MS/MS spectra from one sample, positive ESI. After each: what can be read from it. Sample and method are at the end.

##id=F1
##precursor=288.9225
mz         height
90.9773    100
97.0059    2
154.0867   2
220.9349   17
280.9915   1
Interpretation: No confident match or formula. Retention time: 34.6 min. Collision energy 27.5.

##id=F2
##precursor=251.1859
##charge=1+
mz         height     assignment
57.0343    6          C3H5O+
57.0708    2
59.0500    100        C3H7O+
61.0656    2
75.0448    4          C3H7O2+
83.0862    5          C6H11+
89.0605    7          C4H9O2+
97.0087    4
98.9848    18
99.0809    2
101.0606   2
101.0967   26         C6H13O+
117.0915   25         C6H13O2+
119.1076   2
121.1229   2
135.1023   2
137.8392   2
148.1027   2
149.0234   3
159.0421   3
163.0011   1
177.1488   3
187.1485   2
191.1435   2
233.1539   3
234.9781   2
Interpretation: C12H27O5+; most likely C12H26O5 as [M+H]+. No structure assigned. Likely class: Organooxygen compounds. (p = 0.97). Retention time: 34.7 min. Collision energy 27.5.
Possible structures for C12H26O5 [M+H]+ (probability): Tetrapropylene glycol, CC(O)COC(C)COC(C)COC(C)CO, p=0.31 | 1-[2-[2-(2-hydroxypropoxy)propoxy]propoxy]propan-2-ol, CC(O)COCC(C)OCC(C)OCC(C)O, p=0.06 | 3-[3-[3-(3-hydroxypropoxy)propoxy]propoxy]propan-1-ol, OCCCOCCCOCCCOCCCO, p=0.05 | CC(O)COC(C)COCC(C)OCC(C)O, p=0.03 | not listed, p=0.55

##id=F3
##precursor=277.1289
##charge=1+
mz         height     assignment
64.9220    4
78.9584    4
89.0604    4          C4H9O2+ from *CC(=O)OCC
97.0079    17
157.0499   100        C7H9O4+
206.7740   5
217.1076   9          C10H17O5+ (loss of C2H4O2)
244.2501   5
260.2161   5
Interpretation: Best structure, with high confidence: Triethyl citrate, CCOC(=O)CC(O)(CC(=O)OCC)C(=O)OCC (C12H20O7, [M+H]+). Likely class: Carboxylic acids and derivatives. (p = 0.92). Retention time: 34.6 min. Collision energy 27.5.
Possible structures for C12H20O7 [M+H]+ (probability): Triethyl citrate, CCOC(=O)CC(O)(CC(=O)OCC)C(=O)OCC, p=0.92 | not listed, p=0.08

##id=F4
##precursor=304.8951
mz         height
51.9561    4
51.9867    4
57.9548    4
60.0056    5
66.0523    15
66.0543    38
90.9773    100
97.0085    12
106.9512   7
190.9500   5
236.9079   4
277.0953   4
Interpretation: No confident match or formula. Retention time: 34.5 min. Collision energy 27.5.

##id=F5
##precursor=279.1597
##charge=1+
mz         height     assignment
57.0708    18         C4H9+
59.0500    2
80.9486    26
87.0447    4          C4H7O2+
90.9772    3
97.0085    4
101.0604   4          C5H9O2+
149.0236   100        C8H5O3+
151.0755   1
164.9208   12
167.0343   6          C8H7O4+
180.8941   1
191.0706   13         C11H11O3+ (loss of C5H12O)
209.0811   17         C11H13O4+ (loss of C5H10)
219.0575   3
279.1574   1          C16H23O4+ (precursor)
Interpretation: C16H23O4+; most likely C16H22O4 as [M+H]+. No structure assigned. Likely class: Benzene and substituted derivatives. (p = 0.94). Retention time: 34.7 min. Collision energy 27.5.
Possible structures for C16H22O4 [M+H]+ (probability): 2-O-pentan-2-yl 1-O-propyl benzene-1,2-dicarboxylate, CCCOC(=O)c1ccccc1C(=O)OC(C)CCC, p=0.05 | Dibutyl phthalate, CCCCOC(=O)c1ccccc1C(=O)OCCCC, p=0.04 | Diisobutyl phthalate, CC(C)COC(=O)c1ccccc1C(=O)OCC(C)C, p=0.03 | not listed, p=0.88

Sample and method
Sample origin: Homo sapiens
Instrument: Thermo Q Exactive Orbitrap
Study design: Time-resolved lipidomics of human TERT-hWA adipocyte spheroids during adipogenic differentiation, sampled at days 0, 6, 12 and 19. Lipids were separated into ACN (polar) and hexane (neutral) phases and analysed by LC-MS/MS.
This injection: strain: TERT-hWA; material: Adipocyte spheroids; method: hexane phase; reversed phase C18; positive mode; treatment: adipogenic differentiation cocktail; time: day 19; extract: hexane phase
Data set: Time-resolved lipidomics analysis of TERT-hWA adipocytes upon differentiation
